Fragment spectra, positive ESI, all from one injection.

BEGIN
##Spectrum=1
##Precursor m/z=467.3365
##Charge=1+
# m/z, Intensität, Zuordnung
57.070, 45, C4H9+
67.054, 22, C5H7+
69.070, 23, C5H9+
71.086, 40, C5H11+
81.070, 39, C6H9+
83.085, 26, C6H11+
85.101, 24, C6H13+
89.060, 73, 
95.085, 51, C7H11+
97.101, 21, C7H13+
109.101, 48, C8H13+
123.117, 20, C9H15+
133.086, 43, 
133.101, 20, C10H13+
143.070, 26, C7H11O3+
180.990, 31, 
227.200, 51, C14H27O2+
349.273, 27, C22H37O3+
385.310, 100, C26H41O2+ loss of CH6O4
403.320, 68, C26H43O3+ loss of CH2O2 + H2O
421.331, 21, C26H45O4+ loss of CH2O2
449.327, 35, C27H45O5+ loss of H2O
END
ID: Ion formula probably C27H47O6+. (p = 0.89). RT = 455 s

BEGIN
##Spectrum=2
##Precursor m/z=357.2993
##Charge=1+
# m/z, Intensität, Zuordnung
55.055, 20, C4H7+
57.070, 25, C4H9+
59.049, 5, C3H7O+
71.085, 17, C5H11+
81.070, 4, C6H9+
83.049, 15, C5H7O+
83.085, 6, C6H11+
85.101, 12, C6H13+
95.085, 6, C7H11+
101.060, 89, C5H9O2+
111.044, 80, C6H7O2+
112.047, 4, 
129.054, 100, C6H9O3+
147.065, 70, C6H11O4+
310.900, 4, 
END
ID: Ion C21H41O4+, likely [M+H]+ of C21H40O4; structure open. Likely class: Fatty Acyls. (p = 0.99). RT = 525 s

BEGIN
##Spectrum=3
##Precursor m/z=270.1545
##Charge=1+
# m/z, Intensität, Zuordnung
57.070, 23, C4H9+
69.070, 23, C5H9+
71.086, 21, C5H11+
81.070, 37, C6H9+
87.044, 21, C4H7O2+
89.060, 71, C4H9O2+
95.085, 42, C7H11+
97.065, 25, C6H9O+
99.044, 35, C5H7O2+
103.039, 100, C4H7O3+
109.028, 48, C6H5O2+
121.086, 28, C5H13O3+
123.080, 25, C8H11O+
125.059, 23, C7H9O2+
131.070, 27, C6H11O3+
133.086, 54, C6H13O3+
183.112, 22, 
207.121, 41, 
229.065, 23, 
247.075, 26, 
251.201, 23, 
253.128, 54, C10H21O7+ loss of NH3
END
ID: Ion formula probably C10H24NO7+. (p = 0.59). RT = 56 s

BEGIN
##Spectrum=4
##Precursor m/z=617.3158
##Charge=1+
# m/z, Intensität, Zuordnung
59.049, 18, C3H7O+
67.054, 9, C5H7+
83.085, 14, C6H11+
93.070, 12, C7H9+
97.101, 31, C7H13+
107.085, 14, C8H11+
111.080, 11, C7H11O+
117.055, 12, C5H9O3+
125.096, 57, C8H13O+
139.075, 50, C8H11O2+
149.096, 11, C10H13O+
153.091, 12, C9H13O2+
167.070, 37, C9H11O3+
171.101, 11, C9H15O3+
189.112, 60, C9H17O4+
227.127, 100, C12H19O4+
245.138, 21, C12H21O5+
397.222, 19, C21H33O7+
411.199, 27, 
415.233, 31, C21H35O8+
429.210, 11, C21H33O9+
581.292, 16, 
END
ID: Ion formula C30H49O13+; adduct and structure open. (p = 0.92). RT = 319 s

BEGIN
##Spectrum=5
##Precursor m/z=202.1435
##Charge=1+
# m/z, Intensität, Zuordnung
57.070, 72, C4H9+
67.054, 4, C5H7+
76.039, 100, C2H6NO2+
109.101, 9, C8H13+ loss of C2H7NO3
127.112, 40, C8H15O+ loss of C2H5NO2
END
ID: Putatively Capryloylglycine (C10H19NO3, [M+H]+): C(CCCC)CCC(O)=NCC(=O)O A positional isomer or stereoisomer could give the same spectrum. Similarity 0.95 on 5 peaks. RT = 254 s

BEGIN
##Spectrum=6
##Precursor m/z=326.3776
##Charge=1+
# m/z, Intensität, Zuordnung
57.070, 6, C4H9+
60.045, 2, 
67.054, 1, 
69.070, 2, C5H9+
71.086, 4, C5H11+
81.070, 2, 
83.085, 2, C6H11+
85.101, 4, C6H13+
89.060, 2, 
95.085, 2, 
97.101, 2, C7H13+
109.101, 2, 
121.101, 1, 
161.096, 1, 
186.221, 29, C12H28N+
187.225, 2, 
266.248, 2, 
284.258, 4, 
326.378, 100, C22H48N+ precursor
END
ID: Ion formula C22H48N+; adduct and structure open. (p = 1.00). RT = 429 s

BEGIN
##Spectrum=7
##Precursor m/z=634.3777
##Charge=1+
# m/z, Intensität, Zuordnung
55.055, 8, C4H7+
67.054, 9, C5H7+
83.085, 14, C6H11+
87.044, 8, C4H7O2+
89.060, 34, C4H9O2+
93.070, 8, C7H9+
95.085, 8, C7H11+
97.101, 36, C7H13+
107.085, 15, C8H11+
109.101, 10, C8H13+
125.096, 68, C8H13O+
133.086, 15, C6H13O3+
143.107, 33, C8H15O2+
153.091, 8, C9H13O2+
171.102, 9, C9H15O3+
189.112, 54, C9H17O4+
227.127, 100, C12H19O4+
245.138, 11, C12H21O5+
397.222, 38, C21H33O7+
415.233, 27, C21H35O8+
429.247, 57, C22H37O8+
599.342, 30, C31H51O11+ loss of H2O + NH3
END
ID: Ion C31H56NO12+, likely [M+NH4]+ of C31H52O12; structure open. (p = 0.97). RT = 382 s

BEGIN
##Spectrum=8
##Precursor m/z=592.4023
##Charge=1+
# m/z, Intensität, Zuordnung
55.054, 22, C4H7+
57.070, 15, C4H9+
67.054, 29, C5H7+
71.086, 13, C5H11+
81.070, 23, C6H9+
83.085, 21, C6H11+
95.085, 16, C7H11+
97.101, 59, C7H13+
107.085, 18, C8H11+
109.101, 44, C8H13+
125.096, 72, C8H13O+
185.081, 15, C9H13O4+
189.112, 66, C9H17O4+
227.128, 100, C12H19O4+
229.143, 17, C12H21O4+
245.138, 56, C12H21O5+
399.237, 70, 
411.362, 40, C29H47O+
412.366, 21, 
428.308, 20, 
442.324, 22, 
592.401, 15, C30H58NO10+ precursor
END
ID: Ion C30H58NO10+, likely [M+NH4]+ of C30H54O10; structure open. (p = 0.91). RT = 484 s

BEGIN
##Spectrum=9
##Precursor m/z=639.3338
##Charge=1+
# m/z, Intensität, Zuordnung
81.070, 7, C6H9+
83.085, 8, C6H11+
93.070, 7, C7H9+
95.085, 10, C7H11+
97.101, 10, C7H13+
107.085, 10, C8H11+
109.101, 9, C8H13+
119.086, 5, C9H11+
121.101, 7, C9H13+
125.096, 15, C8H13O+
175.075, 6, C11H11O2+
175.148, 6, C13H19+
189.111, 9, C9H17O4+
193.159, 12, C13H21O+
211.094, 15, C9H16NaO4+
225.110, 17, C10H18NaO4+
227.127, 11, C12H19O4+
257.154, 5, C17H21O2+
433.310, 7, C30H41O2+
437.214, 12, C21H34NaO8+
451.229, 21, C22H36NaO8+
639.331, 100, C31H52NaO12+ precursor
END
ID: Ion C31H52NaO12+, likely [M+Na]+ of C31H52O12; structure open. This ion alone may not settle the call. (p = 0.93). RT = 381 s

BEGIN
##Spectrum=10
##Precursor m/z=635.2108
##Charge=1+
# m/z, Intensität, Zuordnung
69.070, 27, C5H9+
81.070, 4, C6H9+
89.060, 6, C4H9O2+
95.085, 5, C7H11+
107.085, 4, 
109.101, 3, 
125.096, 3, 
149.023, 100, C8H5O3+
184.073, 4, 
199.075, 18, C13H11O2+
227.127, 4, 
235.096, 46, C13H15O4+
236.100, 4, 
297.039, 4, 
385.129, 4, 
401.123, 23, C21H21O8+
402.126, 3, 
447.290, 3, 
469.185, 12, C26H29O8+
617.201, 14, C34H33O11+ loss of H2O
618.204, 4, 
END
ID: Ion formula probably C34H35O12+. (p = 0.60). RT = 402 s

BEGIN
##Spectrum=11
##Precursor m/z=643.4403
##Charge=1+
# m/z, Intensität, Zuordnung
55.055, 6, C4H7+
57.070, 9, C4H9+
67.054, 5, C5H7+
71.086, 9, C5H11+
81.070, 8, C6H9+
83.086, 10, C6H11+
85.101, 6, C6H13+
89.060, 23, 
95.086, 9, C7H11+
97.101, 21, C7H13+
107.085, 8, C8H11+
109.101, 7, C8H13+
125.096, 30, C8H13O+
133.086, 14, 
171.102, 5, C9H15O3+
189.112, 31, C9H17O4+
227.128, 46, C12H19O4+
397.222, 21, C21H33O7+
415.232, 16, C21H35O8+
455.337, 20, C26H47O6+
625.428, 10, 
643.439, 100, C35H63O10+ precursor
END
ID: Ion formula probably C35H63O10+. (p = 0.58). RT = 515 s

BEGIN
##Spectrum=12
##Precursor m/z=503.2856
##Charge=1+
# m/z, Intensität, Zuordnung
55.055, 11, C4H7+
67.054, 12, C5H7+
71.049, 16, C4H7O+
81.070, 15, C6H9+
83.085, 16, C6H11+
93.070, 12, C7H9+
95.085, 23, C7H11+
97.101, 34, C7H13+
107.085, 28, C8H11+
109.101, 15, C8H13+
125.096, 59, C8H13O+
135.080, 11, C9H11O+
149.096, 11, C10H13O+
153.091, 11, C9H13O2+
189.112, 53, C9H17O4+
227.127, 51, C12H19O4+
315.181, 41, 
397.221, 19, C21H33O7+
415.234, 19, C21H35O8+ loss of C4H8O2
445.295, 17, 
485.265, 19, 
503.287, 100, C25H43O10+ precursor
END
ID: Ion C25H43O10+, likely [M+H]+ of C25H42O10; structure open. (p = 0.92). RT = 356 s

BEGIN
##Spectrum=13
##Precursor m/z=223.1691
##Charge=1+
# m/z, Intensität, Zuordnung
69.070, 16, C5H9+
81.070, 29, C6H9+
93.070, 22, C7H9+
95.085, 61, C7H11+
105.070, 20, C8H9+
107.086, 55, C8H11+
109.101, 19, C8H13+
111.080, 16, C7H11O+
113.964, 39, 
121.101, 19, C9H13+
123.080, 16, C8H11O+
131.085, 20, 
131.974, 18, 
141.958, 32, 
145.101, 35, C11H13+ loss of C3H10O2
149.023, 17, 
159.117, 15, C12H15+ loss of C2H8O2
159.969, 54, 
182.985, 26, 
187.148, 100, C14H19+ loss of 2 H2O
205.159, 53, C14H21O+ loss of H2O
223.169, 59, C14H23O2+ precursor
END
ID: Ion formula C14H23O2+; adduct and structure open. (p = 1.00). RT = 349 s

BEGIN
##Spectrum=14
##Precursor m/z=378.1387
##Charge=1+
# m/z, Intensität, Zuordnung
70.983, 3, 
85.028, 15, C4H5O2+
95.049, 7, C6H7O+
97.028, 7, C5H5O2+
118.087, 9, 
121.065, 7, C8H9O+
123.044, 18, C7H7O2+
127.039, 3, 
137.060, 20, C8H9O2+
140.046, 41, C7H8O3+•
145.050, 7, C6H9O4+
152.057, 4, 
155.070, 49, C8H11O3+
180.086, 4, C6H14NO5+
181.051, 14, 
181.086, 100, C10H13O3+
182.090, 4, 
199.060, 66, C9H11O5+
199.096, 44, C10H15O4+
200.063, 3, 
231.031, 4, 
259.114, 11, 
END
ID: Ion formula C15H24NO10+; adduct and structure open. (p = 1.00). RT = 34 s

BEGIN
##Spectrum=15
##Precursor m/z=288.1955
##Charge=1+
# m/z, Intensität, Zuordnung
59.073, 1, 
69.033, 1, C4H5O+
81.070, 2, C6H9+
85.028, 1, C4H5O2+
93.070, 1, C7H9+
95.085, 1, C7H11+
99.044, 1, C5H7O2+
100.076, 2, C5H10NO+
107.085, 1, C8H11+
113.060, 12, C6H9O2+
114.055, 1, C5H8NO2+
114.063, 2, 
125.096, 1, C8H13O+
147.080, 2, C10H11O+
150.128, 1, C10H16N+
213.127, 4, C15H17O+ loss of C3H9NO
214.135, 2, C15H18O+•
215.143, 10, C15H19O+ loss of C3H7NO
216.146, 1, 
270.186, 2, 
271.193, 5, C18H25NO+•
288.195, 100, C18H26NO2+ precursor
END
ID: Ion formula C18H26NO2+; adduct and structure open. (p = 1.00). RT = 245 s

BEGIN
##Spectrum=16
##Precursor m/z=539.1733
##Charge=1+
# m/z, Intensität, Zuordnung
137.060, 2, C8H9O2+
151.039, 1, C8H7O3+
167.070, 1, C9H11O3+
169.047, 1, C6H10NaO4+
181.049, 6, C9H9O4+
185.042, 5, C6H10NaO5+
219.102, 1, 
227.054, 1, 
232.070, 1, 
233.078, 5, C11H14NaO4+
267.083, 5, C11H16NaO6+
269.062, 1, C10H14NaO7+
311.073, 2, C12H16NaO8+
329.084, 21, C12H18NaO9+
330.086, 1, 
395.131, 3, C17H24NaO9+
437.142, 1, 
477.173, 12, C22H30NaO10+ loss of CH2O3
478.176, 1, 
479.152, 4, C21H28NaO11+ loss of C2H4O2
521.162, 1, C23H30NaO12+ loss of H2O
539.173, 100, C23H32NaO13+ precursor
END
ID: Ion C23H32NaO13+, likely [M+Na]+ of C23H32O13; structure open. (p = 0.98). RT = 204 s.
Chance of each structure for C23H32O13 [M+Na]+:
  COc1cc(C=CCO)cc(OC)c1OC1OC(COC(=O)CC(C)(O)CC(=O)O)C(O)C(O)C1O 0.44
  COC(=O)CCc1ccc(OC)cc1OC1OC(COC(=O)CC(C)(O)CC(=O)O)C(O)C(O)C1O 0.05
  other 0.51

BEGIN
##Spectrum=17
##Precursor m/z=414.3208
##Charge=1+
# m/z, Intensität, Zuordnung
57.070, 28, C4H9+
69.070, 15, C5H9+
71.086, 44, C5H11+
81.070, 19, C6H9+
83.085, 30, C6H11+
85.101, 27, C6H13+
89.060, 59, 
95.085, 23, C7H11+
97.101, 22, C7H13+
107.085, 11, C8H11+
109.101, 16, C8H13+
119.085, 11, C9H11+
121.065, 57, C8H9O+
125.096, 19, C8H13O+
133.086, 28, 
143.070, 17, C7H11O3+
165.091, 39, C10H13O2+
175.096, 13, C8H15O4+
189.112, 17, C9H17O4+
209.117, 11, C12H17O3+
271.154, 100, C14H23O5+
298.273, 11, C18H36NO2+
END
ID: Ion C23H44NO5+, likely [M+NH4]+ of C23H40O5; structure open. (p = 0.94). RT = 427 s.
Chance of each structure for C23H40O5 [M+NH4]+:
  CCCCCCC(C)(C)c1ccc(OCCOCCOCCOCCO)cc1 0.30
  nonoxynol 4, CCCCCCCCCc1ccc(OCCOCCOCCOCCO)cc1 0.19
  other 0.51

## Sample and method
Source given for the study: built environment
Acquired on: Q Exactive
Setting: teaching building
Extract: 50% ethanol
Surface location: door_handle_labOrOffice
Material: metal surface swab
Method: C18 positive ESI Q Exactive Plus
Study: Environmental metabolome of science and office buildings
